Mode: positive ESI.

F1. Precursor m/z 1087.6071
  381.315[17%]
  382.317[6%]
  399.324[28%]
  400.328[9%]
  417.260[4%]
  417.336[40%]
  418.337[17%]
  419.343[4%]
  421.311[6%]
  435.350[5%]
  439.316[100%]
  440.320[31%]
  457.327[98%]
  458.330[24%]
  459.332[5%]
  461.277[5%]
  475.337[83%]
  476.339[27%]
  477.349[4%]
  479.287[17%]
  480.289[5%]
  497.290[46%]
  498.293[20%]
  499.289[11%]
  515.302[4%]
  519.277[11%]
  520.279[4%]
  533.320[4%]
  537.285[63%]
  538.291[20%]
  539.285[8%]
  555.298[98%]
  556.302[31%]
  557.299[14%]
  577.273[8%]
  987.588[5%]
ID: Composition C54H96NaO16S2+; not identified further. Class: Steroids and steroid derivatives. It comes off at 4.4 min.

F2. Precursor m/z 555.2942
  135.118[2%]
  159.121[2%]
  253.189[2%]
  381.316[4%]
  399.326[2%]
  403.305[2%]
  421.304[14%]
  422.306[4%]
  439.193[2%]
  439.317[98%] <C24H48NaO3S+>
  440.319[36%]
  441.322[6%]
  457.326[100%] <C27H46NaO4+>
  458.204[2%]
  458.245[2%]
  458.328[29%]
  459.330[4%]
  475.337[89%] <C27H48NaO5+>
  476.342[32%]
  477.352[6%]
  480.339[3%]
  498.404[2%]
  499.403[4%]
  553.255[3%]
ID: Composition C27H48NaO8S+; not identified further. Class: Steroids and steroid derivatives. It comes off at 4.3 min.

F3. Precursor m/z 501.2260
  105.030[5%] <C5H6NaO+>
  113.097[6%] <C7H13O+>
  127.044[6%]
  131.090[8%] <C7H15S+>
  148.079[15%]
  166.086[12%]
  185.139[6%]
  192.076[9%]
  212.108[5%]
  217.013[7%]
  217.040[6%]
  225.044[6%] <C7H13O6S+>
  233.189[8%]
  271.146[6%]
  273.168[6%]
  275.154[7%]
  286.087[6%]
  309.176[9%]
  313.113[7%]
  314.106[7%]
  325.196[100%] <C20H30NaS+>
  326.197[9%]
  327.186[9%]
  338.185[6%]
  340.268[7%]
  343.138[6%] <C20H23O3S+>
  345.197[10%]
  365.165[6%]
  383.097[7%]
  395.104[8%]
  416.212[6%]
  449.081[6%]
  462.167[9%]
  464.178[6%]
ID: Composition C26H38NaO6S+; not identified further. Another ion of the same compound would help confirm this. It comes off at 4.0 min.

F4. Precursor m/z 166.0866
  103.054[82%] <C8H7+>
  104.027[3%]
  104.056[8%]
  107.052[3%]
  109.057[2%]
  119.047[2%]
  120.081[100%] <C8H10N+ phenylalanine immonium>
  121.083[12%]
  136.057[3%]
  140.078[4%]
  153.032[2%]
ID: Best structure, with high confidence: Phenylalanine, NC(Cc1ccccc1)C(=O)O (C9H11NO2, [M+H]+). Class: Carboxylic acids and derivatives. It comes off at 0.4 min.
Structure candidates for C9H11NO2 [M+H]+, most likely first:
- Phenylalanine, NC(Cc1ccccc1)C(=O)O: 0.92
- something else: 0.08

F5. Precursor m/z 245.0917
  115.054[15%] <C9H7+>
  142.065[17%] <C10H8N+>
  143.071[2%]
  170.060[100%] <C11H8NO+>
  171.062[13%]
ID: C13H13N2O3+; most likely C13H12N2O3 as [M+H]+. No structure assigned. Class: Carboxylic acids and derivatives. It comes off at 3.3 min.
Structure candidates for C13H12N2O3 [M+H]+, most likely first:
- Indolyl-3-acryloylglycine, O=C(O)CNC(=O)C=Cc1c[nH]c2ccccc12: 0.30
- 2-[3-(1H-indol-2-yl)prop-2-enoylamino]acetic acid, O=C(O)CNC(=O)C=Cc1cc2ccccc2[nH]1: 0.18
- something else: 0.52

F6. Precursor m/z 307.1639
  102.093[2%]
  104.050[3%]
  108.084[5%]
  122.058[5%]
  136.076[64%] <C8H10NO+>
  137.055[5%] <C3H9N2O4+>
  137.080[5%]
  138.054[5%] <C7H8NO2+>
  138.091[36%] <C8H12NO+>
  147.119[3%]
  152.057[3%]
  152.073[3%]
  164.017[4%]
  164.071[100%] <C9H10NO2+>
  165.071[9%] <C13H9+>
  170.092[3%]
  180.065[4%]
  182.082[12%] <C9H12NO3+>
  191.083[3%]
  201.114[3%]
  203.075[3%]
  206.078[4%]
  213.090[3%]
  215.095[3%]
  216.069[3%]
  217.135[3%]
  228.104[3%]
  237.156[3%]
  241.095[8%] <C14H13N2O2+>
  242.089[3%]
  246.068[2%]
  249.089[8%] <C12H13N2O4+>
  259.155[3%]
  261.090[3%]
  263.121[3%]
  267.076[3%]
ID: Composition C16H23N2O4+; not identified further. It comes off at 3.3 min.

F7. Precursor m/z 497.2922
  95.085[23%] <C7H11+>
  107.087[40%]
  109.102[46%] <C8H13+>
  119.083[30%]
  121.101[30%] <C9H13+>
  133.099[29%]
  135.116[36%] <C10H15+>
  145.102[26%] <C11H13+>
  147.114[51%]
  149.135[40%]
  159.118[40%] <C12H15+>
  161.132[52%] <C12H17+>
  163.148[27%] <C12H19+>
  173.132[38%] <C13H17+>
  175.150[37%] <C10H23S+>
  187.151[26%] <C11H23S+>
  189.163[46%] <C14H21+>
  201.166[78%] <C12H25S+>
  203.181[72%] <C12H27S+>
  213.161[35%] <C16H21+>
  215.178[100%] <C16H23+>
  216.184[44%]
  227.178[23%] <C17H23+>
  229.193[43%] <C17H25+>
  243.205[21%]
  253.199[23%] <C16H29S+>
  255.216[29%] <C16H31S+>
  257.225[34%] <C19H29+>
  281.227[27%]
  341.283[26%]
  363.304[23%] <C24H43S+>
  381.313[52%]
  399.321[84%] <C27H43O2+>
  400.334[40%]
  417.330[62%]
  439.175[31%]
ID: Composition C27H45O6S+; not identified further. Class: Steroids and steroid derivatives. It comes off at 4.9 min.

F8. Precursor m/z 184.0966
  95.083[12%]
  96.045[8%] <C5H6NO+>
  96.081[9%] <C6H10N+>
  100.989[7%]
  106.069[5%]
  107.050[16%] <C7H7O+>
  107.073[7%]
  110.055[13%]
  110.088[10%]
  110.104[12%]
  113.963[8%]
  119.000[6%]
  120.082[14%] <C8H10N+>
  121.068[14%]
  122.016[5%]
  123.067[9%]
  124.076[100%] <C7H10NO+>
  125.079[8%]
  138.091[59%] <C8H12NO+>
  184.093[10%]
ID: C9H14NO3+; most likely C9H13NO3 as [M+H]+. No structure assigned. It comes off at 2.7 min.

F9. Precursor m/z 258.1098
  98.986[10%]
  102.055[2%]
  104.074[4%]
  104.108[61%] <C5H14NO+>
  105.062[3%]
  105.113[4%]
  110.035[7%]
  125.000[100%] <C2H6O4P+>
  126.072[2%]
  127.072[3%]
  140.085[4%]
  143.016[4%]
  152.082[5%]
  153.088[3%]
  166.060[3%]
  167.073[3%]
  168.080[2%]
  170.091[3%]
  172.071[3%]
  183.117[2%]
  184.072[94%] <C5H15NO4P+>
  185.079[7%]
  196.071[2%]
  198.091[3%]
  198.978[3%]
  200.088[2%]
  214.084[2%]
  240.098[2%] <C8H19NO5P+>
ID: C8H20NO6P, [M+H]+: Glycero-3-phosphocholine or an isomer (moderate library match). C[N+](C)(C)CCOP(=O)([O-])OCC(O)CO. (Glycerophospholipids). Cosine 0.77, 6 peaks. It comes off at 0.3 min.

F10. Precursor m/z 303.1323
  122.057[7%]
  136.075[5%] <C8H10NO+>
  138.090[9%] <C8H12NO+>
  150.093[5%]
  164.072[25%] <C9H10NO2+>
  173.070[10%] <C10H9N2O+>
  184.115[5%]
  185.082[5%] <C9H13O4+>
  186.097[4%]
  188.105[6%] <C12H14NO+>
  189.101[6%] <C11H13N2O+>
  190.089[9%]
  201.104[7%]
  201.139[12%] <C13H17N2+>
  202.055[4%]
  202.089[8%]
  202.119[18%]
  212.102[8%]
  213.066[5%] <C12H9N2O2+>
  214.087[5%] <C13H12NO2+>
  214.123[12%] <C14H16NO+>
  215.083[5%] <C12H11N2O2+>
  215.116[6%]
  216.102[15%] <C13H14NO2+>
  227.080[5%] <C13H11N2O2+>
  228.084[14%]
  229.135[61%] <C14H17N2O+>
  230.117[39%] <C14H16NO2+>
  231.119[7%]
  240.093[7%]
  242.110[8%]
  243.108[6%]
  244.095[5%] <C14H14NO3+>
  257.128[98%] <C15H17N2O2+>
  258.114[100%] <C15H16NO3+>
  259.112[14%]
ID: Composition C16H19N2O4+; not identified further. It comes off at 3.5 min.

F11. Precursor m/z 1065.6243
  363.304[3%]
  381.313[22%] <C27H41O+>
  382.317[7%]
  399.324[37%] <C27H43O2+>
  400.328[11%]
  417.334[82%] <C27H45O3+>
  418.337[24%]
  419.341[3%]
  435.345[6%] <C27H47O4+>
  461.271[9%]
  462.274[3%]
  479.281[26%]
  480.284[8%]
  481.285[2%]
  497.291[100%]
  498.295[28%]
  499.291[8%]
  515.302[10%]
  516.306[4%]
  533.313[7%]
ID: Composition C54H97O16S2+; not identified further. Class: Steroids and steroid derivatives. It comes off at 4.3 min.
Structure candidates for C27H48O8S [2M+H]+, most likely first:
- 5b-Cyprinol sulfate, CC(CCCC(CO)COS(=O)(=O)O)C1CCC2C3C(O)CC4CC(O)CCC4(C)C3CC(O)C12C: 0.24
- CC(CCCC(CO)COS(=O)(=O)O)C1CCC2C3C(O)CC4CC(O)CCC4(C)C3C(O)CC12C: 0.07
- CC(CCCC(C)(O)COS(=O)(=O)O)C1CCC2C3C(O)CC4CC(O)CCC4(C)C3CC(O)C12C: 0.03
- something else: 0.66

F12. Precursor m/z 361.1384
  121.089[4%]
  185.105[12%]
  199.086[7%] <C12H11N2O+>
  199.124[29%] <C13H15N2+>
  200.092[32%] <C9H14NO4+>
  201.078[4%]
  201.104[5%] <C12H13N2O+>
  213.064[4%] <C12H9N2O2+>
  213.098[15%]
  214.106[8%] <C10H16NO4+>
  215.109[4%]
  227.087[6%]
  227.119[19%] <C14H15N2O+>
  228.087[12%] <C10H14NO5+>
  228.126[4%]
  229.098[5%] <C13H13N2O2+>
  240.088[4%]
  241.095[10%] <C14H13N2O2+>
  245.128[4%]
  255.060[4%] <C10H11N2O6+>
  255.112[50%] <C15H15N2O2+>
  256.113[7%]
  258.029[4%]
  260.117[5%]
  268.132[4%]
  271.112[7%]
  272.123[7%]
  273.124[100%] <C15H17N2O3+>
  274.127[19%]
  275.133[4%]
  283.107[35%] <C16H15N2O3+>
  284.118[4%]
  301.117[48%] <C16H17N2O4+>
  302.115[10%]
  333.129[6%]
  343.134[5%]
ID: C18H21N2O6+; most likely C18H20N2O6 as [M+H]+. No structure assigned. It comes off at 3.5 min.
Structure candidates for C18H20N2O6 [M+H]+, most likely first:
- CC1=C(CCC(=O)O)C(=Cc2[nH]c(C=O)c(C)c2CCC(=O)O)NC1=O (in silico): 0.09
- Cc1c(-c2[nH]c(C=O)c(CCC(=O)O)c2C)[nH]c(C=O)c1CCC(=O)O (in silico): 0.03
- Cc1c(C=O)[nH]c(-c2[nH]c(C=O)c(C)c2CCC(=O)O)c1CCC(=O)O (in silico): 0.03
- something else: 0.85

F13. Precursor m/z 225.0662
  153.052[5%]
  170.059[4%] <C11H8NO+>
  171.062[3%]
  179.061[100%] <C12H7N2+>
  179.099[3%]
  180.063[20%]
  181.075[2%]
  197.071[21%] <C12H9N2O+>
  207.057[23%] <C13H7N2O+>
  208.059[8%]
  223.092[2%]
  225.066[40%] <C13H9N2O2+ precursor>
ID: Formula C13H8N2O2, ion [M+H]+. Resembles phenazine-1-carboxylic acid (O=C(O)c1cccc2nc3ccccc3nc12) but not peak for peak; possibly an isomer. (Organoheterocyclic compounds > Diazanaphthalenes). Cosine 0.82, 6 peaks. It comes off at 4.2 min.

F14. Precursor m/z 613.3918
  95.088[5%]
  107.087[5%] <C8H11+>
  109.102[10%] <C8H13+>
  123.120[5%]
  133.104[4%]
  135.114[5%]
  141.020[27%]
  147.118[5%] <C11H15+>
  149.135[6%]
  159.120[6%]
  161.131[11%] <C12H17+>
  163.146[8%] <C12H19+>
  175.149[10%] <C13H19+>
  177.165[4%] <C13H21+>
  187.149[4%]
  189.163[6%] <C14H21+>
  201.162[9%] <C15H21+>
  203.182[11%]
  215.180[14%] <C16H23+>
  229.198[6%]
  233.190[5%] <C16H25O+>
  243.184[6%]
  243.212[5%] <C18H27+>
  255.209[13%] <C19H27+>
  257.227[8%] <C19H29+>
  269.228[4%]
  273.218[7%] <C19H29O+>
  283.242[6%] <C21H31+>
  301.256[5%]
  365.321[25%]
  366.321[8%]
  383.328[100%] <C27H43O+>
  384.333[35%]
  385.334[6%]
  611.311[4%]
  611.351[5%]
ID: C33H57O10+; most likely C33H56O10 as [M+H]+. No structure assigned. Class: Steroids and steroid derivatives. It comes off at 5.1 min.

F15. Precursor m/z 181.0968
  96.972[3%]
  106.066[3%]
  107.073[3%]
  108.081[61%] <C7H10N+>
  109.078[10%]
  118.063[4%]
  122.060[7%] <C7H8NO+>
  134.062[5%]
  136.076[100%] <C8H10NO+>
  137.055[3%]
  137.077[11%]
  146.060[3%]
  147.937[3%]
  149.047[11%]
  164.072[46%]
  165.080[5%]
ID: Composition C9H13N2O2+; not identified further. Class: Carboxylic acids and derivatives. It comes off at 3.0 min.

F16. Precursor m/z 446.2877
  133.102[17%] <C10H13+>
  143.086[20%] <C11H11+>
  145.102[29%] <C11H13+>
  155.086[22%] <C12H11+>
  157.103[31%]
  159.117[25%] <C12H15+>
  161.131[18%] <C12H17+>
  171.115[18%] <C13H15+>
  185.134[25%] <C14H17+>
  197.132[16%] <C15H17+>
  199.150[48%] <C15H19+>
  209.132[35%] <C16H17+>
  211.149[43%] <C16H19+>
  213.165[20%] <C16H21+>
  223.150[20%]
  225.162[44%] <C17H21+>
  227.145[22%]
  235.147[30%] <C18H19+>
  237.161[18%] <C18H21+>
  239.178[18%] <C18H23+>
  243.141[18%]
  251.181[35%] <C19H23+>
  253.162[37%]
  265.194[19%] <C20H25+>
  267.176[16%] <C19H23O+>
  287.199[18%] <C19H27O2+>
  307.240[100%] <C23H31+>
  308.242[31%]
  317.226[40%] <C24H29+>
  319.239[18%] <C24H31+>
  325.252[34%] <C23H33O+>
  335.234[71%] <C24H31O+>
  336.239[35%]
  337.247[30%]
  353.242[35%]
  355.258[21%]
ID: Tentative composition C26H40NO5+. It comes off at 4.8 min.

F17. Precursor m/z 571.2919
  111.053[2%]
  158.112[4%]
  222.127[2%]
  227.108[2%]
  235.156[3%]
  289.163[2%]
  299.133[2%]
  397.285[2%]
  438.308[2%]
  455.238[4%]
  455.310[14%]
  456.304[6%]
  473.323[42%] <C27H46NaO5+>
  474.326[14%]
  491.182[5%]
  491.330[100%] <C27H48NaO6+>
  492.210[2%]
  492.337[25%]
  493.298[3%]
  493.349[4%]
  514.344[3%]
  568.404[5%]
  569.411[3%]
ID: C27H48NaO9S+; most likely C27H48O9S as [M+Na]+. No structure assigned. Class: Steroids and steroid derivatives. It comes off at 4.1 min.
Structure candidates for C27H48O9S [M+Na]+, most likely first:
- 5beta-scymnol sulfate, CC(CCC(O)C(CO)COS(=O)(=O)O)C1CCC2C3C(O)CC4CC(O)CCC4(C)C3CC(O)C12C: 0.30
- something else: 0.70

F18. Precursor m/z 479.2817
  105.069[42%] <C8H9+>
  109.103[31%]
  119.084[21%] <C9H11+>
  121.103[29%]
  133.103[21%]
  135.117[27%] <C10H15+>
  145.104[32%] <C8H17S+>
  147.119[45%] <C8H19S+>
  159.117[67%] <C12H15+>
  161.133[54%] <C12H17+>
  171.127[22%]
  173.133[46%] <C13H17+>
  175.147[40%] <C13H19+>
  187.148[34%] <C14H19+>
  199.148[29%] <C15H19+>
  201.166[39%] <C12H25S+>
  213.167[41%] <C13H25S+>
  215.176[24%]
  227.165[17%] <C13H23O3+>
  229.190[17%]
  241.195[45%] <C18H25+>
  253.189[16%]
  255.210[45%] <C19H27+>
  271.206[28%] <C19H27O+>
  281.225[24%] <C21H29+>
  301.142[16%] <C18H21O4+>
  363.302[27%]
  381.272[22%]
  381.316[100%] <C27H41O+>
  382.310[27%]
  399.319[35%]
  440.352[21%]
  461.263[49%]
  462.275[25%]
  476.367[35%]
  477.378[38%]
ID: Tentative composition C27H43O5S+. It comes off at 4.4 min.

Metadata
Source given for the study: animalia
MS platform: maXis
Preparation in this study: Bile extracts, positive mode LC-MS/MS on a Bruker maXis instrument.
Material: bile
Method: positive mode LC-MS/MS, maXis
Title: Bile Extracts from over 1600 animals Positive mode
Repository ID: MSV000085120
